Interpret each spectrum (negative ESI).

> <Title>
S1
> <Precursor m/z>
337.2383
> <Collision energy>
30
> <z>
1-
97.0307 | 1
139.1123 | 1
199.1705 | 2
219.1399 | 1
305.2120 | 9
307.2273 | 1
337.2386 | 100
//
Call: C20H33O4-; most likely C20H34O4 as [M-H]-. No structure assigned. Estimated probability 0.79. Elutes at 568 s.
Assigned peaks: m/z 97.0307 C5H5O2- | m/z 139.1123 C9H15O- (loss of C11H18O3) | m/z 199.1705 C12H23O2- (loss of C8H10O2) | m/z 219.1399 C14H19O2- (loss of C6H14O2) | m/z 305.2120 C19H29O3- (loss of CH4O) | m/z 307.2273 C19H31O3- (loss of CH2O) | m/z 337.2386 C20H33O4- precursor

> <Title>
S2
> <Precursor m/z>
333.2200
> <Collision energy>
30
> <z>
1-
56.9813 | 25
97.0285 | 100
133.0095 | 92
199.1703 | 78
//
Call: Composition C18H34ClO3-; not identified further. This ion alone may not settle the call. Estimated probability 0.95. Elutes at 570 s.
Assigned peaks: m/z 97.0285 C5H5O2- | m/z 199.1703 C12H23O2- (loss of C6H11ClO)

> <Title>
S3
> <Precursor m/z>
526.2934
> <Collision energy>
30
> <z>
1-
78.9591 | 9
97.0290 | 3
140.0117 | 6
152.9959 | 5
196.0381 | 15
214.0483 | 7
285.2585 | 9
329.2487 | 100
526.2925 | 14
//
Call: LPE 22:5, C27H46NO7P, [M-H]-; lysophosphatidylethanolamine by its class-specific fragments. Elutes at 571 s.
Assigned peaks: m/z 78.9591 O3P- | m/z 140.0117 C2H7NO4P- | m/z 152.9959 C3H6O5P- | m/z 196.0381 C5H11NO5P- | m/z 214.0483 C5H13NO6P- | m/z 285.2585 C21H33- | m/z 329.2487 C22H33O2- (loss of C5H12NO5P) | m/z 526.2925 C27H45NO7P- precursor

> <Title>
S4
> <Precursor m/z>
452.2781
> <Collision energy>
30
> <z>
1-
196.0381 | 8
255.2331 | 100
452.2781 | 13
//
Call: [M-H]- of LPE 16:0, C21H44NO7P (rule-based lipid annotation). Elutes at 572 s.
Assigned peaks: m/z 196.0381 C5H11NO5P- | m/z 255.2331 C16H31O2- (loss of C5H12NO5P) | m/z 452.2781 C21H43NO7P- precursor

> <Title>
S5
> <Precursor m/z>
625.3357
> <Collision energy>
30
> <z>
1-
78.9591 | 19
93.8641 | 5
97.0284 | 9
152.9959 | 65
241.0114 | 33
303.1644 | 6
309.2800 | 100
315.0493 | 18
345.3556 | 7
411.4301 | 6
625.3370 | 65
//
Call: Lipid: LPI 20:1 (C29H55O12P, [M-H]-). Elutes at 573 s.
Assigned peaks: m/z 78.9591 O3P- | m/z 97.0284 C5H5O2- | m/z 152.9959 C3H6O5P- | m/z 241.0114 C6H10O8P- | m/z 309.2800 C20H37O2- | m/z 625.3370 C29H54O12P- precursor

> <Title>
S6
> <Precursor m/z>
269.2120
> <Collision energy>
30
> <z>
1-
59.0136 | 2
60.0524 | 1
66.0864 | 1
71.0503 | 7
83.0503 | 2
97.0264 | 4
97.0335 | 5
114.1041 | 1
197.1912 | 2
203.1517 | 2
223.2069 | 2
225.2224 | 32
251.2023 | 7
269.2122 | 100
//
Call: Composition C16H29O3-; not identified further. Likely class: Fatty Acyls. Estimated probability 1.00. Elutes at 574 s.
Assigned peaks: m/z 59.0136 C2H3O2- | m/z 71.0503 C4H7O- (loss of C12H22O2) | m/z 83.0503 C5H7O- (loss of C11H22O2) | m/z 197.1912 C13H25O- (loss of C3H4O2) | m/z 223.2069 C15H27O- (loss of CH2O2) | m/z 225.2224 C15H29O- (loss of CO2) | m/z 251.2023 C16H27O2- (loss of H2O) | m/z 269.2122 C16H29O3- precursor

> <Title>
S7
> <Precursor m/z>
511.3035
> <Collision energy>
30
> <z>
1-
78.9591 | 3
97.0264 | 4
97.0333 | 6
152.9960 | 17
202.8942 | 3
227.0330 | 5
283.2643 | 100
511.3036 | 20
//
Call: LPG 18:0, C24H49O9P, [M-H]-; lysophosphatidylglycerol by its class-specific fragments. Elutes at 574 s.
Assigned peaks: m/z 152.9960 C3H6O5P- | m/z 227.0330 C6H12O7P- | m/z 283.2643 C18H35O2- | m/z 511.3036 C24H48O9P- precursor

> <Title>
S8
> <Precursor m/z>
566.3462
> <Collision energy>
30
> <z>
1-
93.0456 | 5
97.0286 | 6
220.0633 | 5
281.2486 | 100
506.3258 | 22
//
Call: Fragments are those of a lysophosphatidylcholine. Mass fits LPC 18:1, C26H52NO7P, as [M+HCOO]-. Elutes at 576 s.
Assigned peaks: m/z 97.0286 C5H5O2- | m/z 281.2486 C18H33O2- | m/z 506.3258 C25H49NO7P- (loss of C2H4O2)

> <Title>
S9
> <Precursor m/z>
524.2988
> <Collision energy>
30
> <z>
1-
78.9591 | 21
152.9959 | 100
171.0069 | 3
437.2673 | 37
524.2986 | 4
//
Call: LPS 18:0, C24H48NO9P, [M-H]- (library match). Compound class: lysophosphatidylserine. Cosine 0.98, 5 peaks. Elutes at 577 s.
Assigned peaks: m/z 78.9591 O3P- | m/z 152.9959 C3H6O5P- | m/z 171.0069 C3H8O6P- | m/z 437.2673 C21H42O7P- (loss of C3H5NO2) | m/z 524.2986 C24H47NO9P- precursor

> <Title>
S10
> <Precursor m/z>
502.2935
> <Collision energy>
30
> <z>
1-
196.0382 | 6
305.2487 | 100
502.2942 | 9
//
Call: Fragments are those of a lysophosphatidylethanolamine. Mass fits LPE 20:3, C25H46NO7P, as [M-H]-. Elutes at 579 s.
Assigned peaks: m/z 196.0382 C5H11NO5P- | m/z 305.2487 C20H33O2- (loss of C5H12NO5P) | m/z 502.2942 C25H45NO7P- precursor

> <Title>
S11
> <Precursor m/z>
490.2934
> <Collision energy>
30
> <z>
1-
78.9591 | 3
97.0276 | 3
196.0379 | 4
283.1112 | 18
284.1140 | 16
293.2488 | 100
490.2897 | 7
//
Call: Lipid: LPE 19:2 (C24H46NO7P, [M-H]-). Elutes at 579 s.
Assigned peaks: m/z 196.0379 C5H11NO5P- | m/z 293.2488 C19H33O2- (loss of C5H12NO5P) | m/z 490.2897 C24H45NO7P- precursor

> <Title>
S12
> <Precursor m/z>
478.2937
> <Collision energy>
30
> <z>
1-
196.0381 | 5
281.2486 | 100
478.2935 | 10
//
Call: Level 3: LPE 18:1 | C23H46NO7P | [M-H]-. Elutes at 583 s.
Assigned peaks: m/z 196.0381 C5H11NO5P- | m/z 281.2486 C18H33O2- (loss of C5H12NO5P) | m/z 478.2935 C23H45NO7P- precursor

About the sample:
Sample origin: Mus musculus
Acquired on: Thermo Q Exactive Plus Orbitrap
Sample: time: 48 hours after transfection; method: negative ionization, reversed phase lipidomics; material: Neuro2A cells; strain: N2A Piezo1 knockout cell line; chromatography: Reversed phase; Agilent InfinityLab Poroshell 120 EC-C18 (100 x 3mm,2.7um)
Study: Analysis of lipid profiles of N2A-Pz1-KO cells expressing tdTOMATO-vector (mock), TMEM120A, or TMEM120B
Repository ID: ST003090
